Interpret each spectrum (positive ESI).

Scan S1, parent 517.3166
161.1323 5 C12H17+
185.1327 9 C14H17+
187.1484 5 C14H19+
189.1272 5 C13H17O+
203.1432 9 C14H19O+
205.1588 7 C14H21O+
217.1589 15 C15H21O+
393.2790 4 C27H37O2+
407.2943 14 C28H39O2+
411.2899 9 C27H39O3+
417.2796 5 C29H37O2+
425.3054 13 C28H41O3+ loss of C2H4O4
435.2896 18 C29H39O3+ loss of CH6O4
453.3000 54 C29H41O4+ loss of CH2O2 + H2O
471.3105 100 C29H43O5+ loss of CH2O2
481.2947 4 C30H41O5+ loss of 2 H2O
499.3036 5
Call: C30H45O7+; most likely C30H44O7 as [M+H]+. No structure assigned. tR 7.1 min.

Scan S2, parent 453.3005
119.0859 6 C9H11+
121.1014 4 C9H13+
133.1013 4 C10H13+
135.1168 5 C10H15+
145.1014 6 C11H13+
149.1325 6 C11H17+
159.1172 6 C12H15+
161.0962 5 C11H13O+
161.1326 5 C12H17+
163.1481 4 C12H19+
171.1167 5 C13H15+
173.1326 7 C13H17+
175.1119 4 C12H15O+
175.1485 5 C13H19+
177.1273 20 C12H17O+
183.1169 10 C14H15+
185.1328 18 C14H17+
187.1481 6 C14H19+
189.1275 12 C13H17O+
191.1434 7 C13H19O+
199.1485 6 C15H19+
201.1272 10 C14H17O+
203.1430 22 C14H19O+
205.1586 4 C14H21O+
215.1430 4 C15H19O+
217.1590 10 C15H21O+
219.1737 5 C15H23O+
365.2473 9 C25H33O2+ loss of C4H8O2
389.2830 12
393.2776 10
407.2944 41 C28H39O2+ loss of CH2O2
409.3099 5 C28H41O2+ loss of CO2
417.2775 7
425.3030 6
435.2896 33 C29H39O3+ loss of H2O
453.3000 100 C29H41O4+ precursor
Call: Composition C29H41O4+; not identified further. tR 7.1 min.

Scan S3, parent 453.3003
95.0863 6 C7H11+
109.1017 8 C8H13+
119.0856 9 C9H11+
129.9426 5
133.1013 9 C10H13+
135.0803 6 C9H11O+
137.0963 7 C9H13O+
146.8532 6
159.1174 10 C12H15+
173.1324 12 C13H17+
177.1270 24 C12H17O+
183.1167 11 C14H15+
185.1328 9 C14H17+
189.1277 22 C13H17O+
189.9485 6
191.1431 7 C13H19O+
199.1470 9
201.1276 9 C14H17O+
203.1432 22 C14H19O+
205.1594 8 C14H21O+
217.1580 10 C15H21O+
219.1739 7 C15H23O+
245.2960 6
365.2466 10
389.2846 10 C28H37O+ loss of CH2O2 + H2O
393.2777 8
407.2955 40 C28H39O2+ loss of CH2O2
417.2776 12
435.2886 36 C29H39O3+ loss of H2O
453.3008 100 C29H41O4+ precursor
Call: Composition C29H41O4+; not identified further. tR 7.1 min.

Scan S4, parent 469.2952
177.1275 5 C12H17O+
380.2355 6
398.2466 8
405.2750 8
409.2745 6 C27H37O3+ loss of C2H4O2
423.2882 75
441.3000 100 C28H41O4+ loss of CO
451.2738 7
469.2906 25 C29H41O5+ precursor
Call: Composition C29H41O5+; not identified further. tR 7.1 min.

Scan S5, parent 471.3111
121.1014 12 C9H13+
133.1014 15 C10H13+
147.1170 8 C11H15+
153.0910 17 C9H13O2+
159.1168 11 C12H15+
161.1326 18 C12H17+
163.1484 10 C12H19+
167.1066 11 C10H15O2+
173.1325 9 C13H17+
175.1482 10 C13H19+
177.1274 9 C12H17O+
183.1169 19 C14H15+
185.1326 17 C14H17+
187.1481 16 C14H19+
189.1273 12 C13H17O+
191.1428 8 C13H19O+
199.1486 13 C15H19+
201.1277 18 C14H17O+
203.1431 28 C14H19O+
205.1590 35 C14H21O+
215.1434 13 C15H19O+
217.1587 29 C15H21O+
219.1744 8 C15H23O+
221.1537 15 C14H21O2+
223.1692 15 C14H23O2+
229.1590 8 C16H21O+
365.2850 14 C26H37O+
389.2844 17 C28H37O+ loss of CH6O4
407.2945 68 C28H39O2+ loss of CH2O2 + H2O
409.3110 12 C28H41O2+ loss of CH2O3
411.2892 16 C27H39O3+ loss of C2H4O2
425.3053 59 C28H41O3+ loss of CH2O2
427.3218 9 C28H43O3+ loss of CO2
435.2891 21 C29H39O3+ loss of 2 H2O
453.3005 43 C29H41O4+ loss of H2O
471.3112 100 C29H43O5+ precursor
Call: Composition C29H43O5+; not identified further. tR 7.1 min.

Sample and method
Species: Theobroma cacao
Instrument: Orbitrap Fusion
Material: leaf
Setting: botanical garden, adult live plants
Dataset: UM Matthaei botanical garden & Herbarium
Tags: Plant peptides
Accession: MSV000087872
